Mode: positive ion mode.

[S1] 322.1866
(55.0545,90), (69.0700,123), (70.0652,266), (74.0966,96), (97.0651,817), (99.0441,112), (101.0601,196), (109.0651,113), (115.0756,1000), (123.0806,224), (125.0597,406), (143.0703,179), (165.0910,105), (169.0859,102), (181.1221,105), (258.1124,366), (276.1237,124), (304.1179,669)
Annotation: The ion is C14H28NO7+. Confidence 0.97. Retention time: 3.9 min.
Peak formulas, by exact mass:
55.0545 C4H7+
69.0700 C5H9+
97.0651 C6H9O+
99.0441 C5H7O2+
101.0601 C5H9O2+
109.0651 C7H9O+
115.0756 C6H11O2+
123.0806 C8H11O+ loss of C6H17NO6
125.0597 C7H9O2+ loss of C7H19NO5
143.0703 C7H11O3+ loss of C7H17NO4
165.0910 C10H13O2+ loss of C4H15NO5
169.0859 C9H13O3+ loss of C5H15NO4
181.1221 C11H17O2+ loss of C3H11NO5

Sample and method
Species named by the depositors: Cyanobacteria
Mass spectrometer: Q Exactive
Preparation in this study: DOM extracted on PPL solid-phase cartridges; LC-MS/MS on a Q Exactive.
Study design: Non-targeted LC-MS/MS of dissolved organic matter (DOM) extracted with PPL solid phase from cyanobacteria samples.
Material: dissolved organic matter PPL extract
Extract: PPL solid phase extraction
Dataset: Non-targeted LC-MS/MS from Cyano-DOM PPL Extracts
